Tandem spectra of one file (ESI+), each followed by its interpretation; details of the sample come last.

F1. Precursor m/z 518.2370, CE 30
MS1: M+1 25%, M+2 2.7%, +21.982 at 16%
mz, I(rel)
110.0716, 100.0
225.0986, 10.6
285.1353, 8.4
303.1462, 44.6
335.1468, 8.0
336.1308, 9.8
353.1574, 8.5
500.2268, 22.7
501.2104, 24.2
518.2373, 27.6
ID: Likely formula C23H31N7O7 ([M+H]+, ion C23H32N7O7+). Class: Polypeptides. (p = 1.00). Retention 560 s.
Peak assignments: 110.0716 = C5H8N3+; 225.0986 = C9H13N4O3+; 285.1353 = C15H17N4O2+; 303.1462 = C15H19N4O3+; 335.1468 = C14H19N6O4+; 336.1308 = C14H18N5O5+; 353.1574 = C14H21N6O5+; 500.2268 = C23H30N7O6+ loss of H2O; 501.2104 = C23H29N6O7+ loss of NH3; 518.2373 = precursor
Candidates for C23H31N7O7 [M+H]+, with the chance of each: NC(=O)CCC(N)C(=O)NC(CO)C(=O)NC(Cc1cnc[nH]1)C(=O)NC(Cc1ccccc1)C(=O)O (in silico): 25%; not listed: 75%

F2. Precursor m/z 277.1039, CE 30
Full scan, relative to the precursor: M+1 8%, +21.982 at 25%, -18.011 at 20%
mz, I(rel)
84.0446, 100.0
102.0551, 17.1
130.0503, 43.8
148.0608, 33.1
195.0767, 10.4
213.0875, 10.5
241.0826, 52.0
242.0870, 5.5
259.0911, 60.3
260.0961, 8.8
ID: Likely formula C10H16N2O7 ([M+H]+, ion C10H17N2O7+). (p = 0.94). Retention 560 s.
Peak assignments: 84.0446 = C4H6NO+; 102.0551 = C4H8NO2+; 130.0503 = C5H8NO3+; 148.0608 = C5H10NO4+; 195.0767 = C9H11N2O3+ loss of CH6O4; 213.0875 = C9H13N2O4+ loss of CH2O2 + H2O; 241.0826 = C10H13N2O5+ loss of 2 H2O
Candidates for C10H16N2O7 [M+H]+, with the chance of each: Glu-glu, NC(CCC(=O)O)C(=O)NC(CCC(=O)O)C(=O)O: 19%; .gamma.-Glutamyl-L-glutamic Acid, NC(CCC(=O)NC(CCC(=O)O)C(=O)O)C(=O)O: 4%; not listed: 77%

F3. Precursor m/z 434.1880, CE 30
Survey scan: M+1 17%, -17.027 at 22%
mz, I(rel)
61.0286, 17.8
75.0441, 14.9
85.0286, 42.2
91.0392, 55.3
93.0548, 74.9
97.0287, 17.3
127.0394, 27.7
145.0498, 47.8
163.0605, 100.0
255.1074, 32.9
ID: Likely formula C15H28O13 ([M+NH4]+, ion C15H32NO13+). (p = 0.99). Retention 564 s.
Peak assignments: 61.0286 = C2H5O2+; 75.0441 = C3H7O2+; 85.0286 = C4H5O2+; 91.0392 = C3H7O3+; 93.0548 = C3H9O3+; 97.0287 = C5H5O2+; 127.0394 = C6H7O3+; 145.0498 = C6H9O4+; 163.0605 = C6H11O5+; 255.1074 = C9H19O8+
Candidates for C15H28O13 [M+NH4]+, with the chance of each: OCC(O)COC1OC(COC2OC(CO)C(O)C(O)C2O)C(O)C(O)C1O: 9%; OCC1OC(OCC(O)COC2OC(CO)C(O)C(O)C2O)C(O)C(O)C1O: 5%; 2-(D-glucopyranosyloxy)-3-hydroxypropyl D-galactopyranoside, OCC(COC1OC(CO)C(O)C(O)C1O)OC1OC(CO)C(O)C(O)C1O: 4%; not listed: 82%

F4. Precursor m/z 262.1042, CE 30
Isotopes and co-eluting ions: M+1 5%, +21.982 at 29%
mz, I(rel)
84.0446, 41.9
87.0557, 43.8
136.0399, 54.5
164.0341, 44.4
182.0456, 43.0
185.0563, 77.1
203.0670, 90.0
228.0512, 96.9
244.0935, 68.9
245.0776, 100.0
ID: Likely formula C9H15N3O6 ([M+H]+, ion C9H16N3O6+). (p = 1.00). Retention 565 s.
Peak assignments: 84.0446 = C4H6NO+; 87.0557 = C3H7N2O+; 136.0399 = C7H6NO2+; 164.0341 = C8H6NO3+ loss of CH10N2O3; 182.0456 = C8H8NO4+ loss of CH8N2O2; 185.0563 = C7H9N2O4+ loss of C2H7NO2; 203.0670 = C7H11N2O5+ loss of C2H5NO; 244.0935 = C9H14N3O5+ loss of H2O; 245.0776 = C9H13N2O6+ loss of NH3
Candidates for C9H15N3O6 [M+H]+, with the chance of each: Gln-Asp, NC(=O)CCC(N)C(=O)NC(CC(=O)O)C(=O)O: 22%; Asn-Glu, NC(=O)CC(N)C(=O)NC(CCC(=O)O)C(=O)O: 16%; aspartylglutamine, NC(=O)CCC(NC(=O)C(N)CC(=O)O)C(=O)O: 8%; glu-asn, NC(=O)CC(NC(=O)C(N)CCC(=O)O)C(=O)O: 3%; not listed: 51%

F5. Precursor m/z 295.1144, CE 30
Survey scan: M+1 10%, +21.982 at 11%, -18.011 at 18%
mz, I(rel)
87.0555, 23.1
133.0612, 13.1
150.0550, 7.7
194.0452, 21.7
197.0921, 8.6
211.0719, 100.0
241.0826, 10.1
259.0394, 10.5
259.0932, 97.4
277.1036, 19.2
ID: Likely formula C10H18N2O8 ([M+H]+, ion C10H19N2O8+). Class: Carboxylic acids and derivatives. (p = 0.99). Retention 569 s.
Peak assignments: 87.0555 = C3H7N2O+; 133.0612 = C4H9N2O3+; 150.0550 = C8H8NO2+; 194.0452 = C9H8NO4+; 197.0921 = C9H13N2O3+ loss of CH6O5; 211.0719 = C9H11N2O4+ loss of CH8O4; 241.0826 = C10H13N2O5+ loss of 3 H2O; 259.0932 = C10H15N2O6+ loss of 2 H2O; 277.1036 = C10H17N2O7+ loss of H2O
Candidates for C10H18N2O8 [M+H]+, with the chance of each: Fructose-asparagine, NC(=O)CC(NCC(=O)C(O)C(O)C(O)CO)C(=O)O: 22%; NC(=O)CC(NCC1(O)OCC(O)C(O)C1O)C(=O)O: 4%; NC(=O)CC(NC(C=O)C(O)C(O)C(O)CO)C(=O)O (in silico): 4%; not listed: 70%

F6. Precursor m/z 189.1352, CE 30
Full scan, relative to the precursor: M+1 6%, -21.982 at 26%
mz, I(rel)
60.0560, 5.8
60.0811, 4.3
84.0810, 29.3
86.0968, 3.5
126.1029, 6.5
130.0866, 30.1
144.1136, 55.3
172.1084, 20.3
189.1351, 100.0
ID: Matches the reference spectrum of Homoarginine. Formula C7H16N4O2, ion [M+H]+, structure NC(N)=NCCCCC(N)C(=O)O. Retention 570 s.
Peak assignments: 84.0810 = C5H10N+; 86.0968 = C5H12N+; 126.1029 = C6H12N3+ loss of CH5NO2; 130.0866 = C6H12NO2+ from *CCCCC(N)C(=O)O; 144.1136 = C6H14N3O+ loss of CH3NO; 172.1084 = C7H14N3O2+ loss of NH3; 189.1351 = precursor

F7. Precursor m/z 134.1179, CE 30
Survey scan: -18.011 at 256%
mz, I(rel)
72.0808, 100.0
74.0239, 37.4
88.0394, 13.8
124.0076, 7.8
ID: Likely formula C6H15NO2 ([M+H]+, ion C6H16NO2+). (p = 0.97). Retention 571 s.
Peak assignments: 72.0808 = C4H10N+ loss of C2H6O2
Candidates for C6H15NO2 [M+H]+, with the chance of each: 2-(propylamino)propane-1,1-diol, CCCNC(C)C(O)O: 10%; not listed: 90%

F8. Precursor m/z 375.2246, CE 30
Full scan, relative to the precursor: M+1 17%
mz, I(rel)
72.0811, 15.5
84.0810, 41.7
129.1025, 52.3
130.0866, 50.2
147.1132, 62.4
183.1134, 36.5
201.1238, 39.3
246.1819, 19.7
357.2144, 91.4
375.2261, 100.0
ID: Likely formula C16H30N4O6 ([M+H]+, ion C16H31N4O6+). (p = 0.99). Retention 571 s.
Peak assignments: 72.0811 = C4H10N+; 84.0810 = C5H10N+; 129.1025 = C6H13N2O+; 130.0866 = C6H12NO2+; 147.1132 = C6H15N2O2+; 183.1134 = C9H15N2O2+; 201.1238 = C9H17N2O3+; 246.1819 = C11H24N3O3+; 357.2144 = C16H29N4O5+ loss of H2O; 375.2261 = precursor
Candidates for C16H30N4O6 [M+H]+, with the chance of each: glutamylvalyllysine, CC(C)C(NC(=O)C(N)CCC(=O)O)C(=O)NC(CCCCN)C(=O)O: 48%; not listed: 52%

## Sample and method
Source: Homo sapiens
Instrument: Thermo Q Exactive Plus Orbitrap
Method: HILIC, positive mode
Time: time point 5
Material: jejunum lumen supernatant
Sample: factor: Time point 5
Study: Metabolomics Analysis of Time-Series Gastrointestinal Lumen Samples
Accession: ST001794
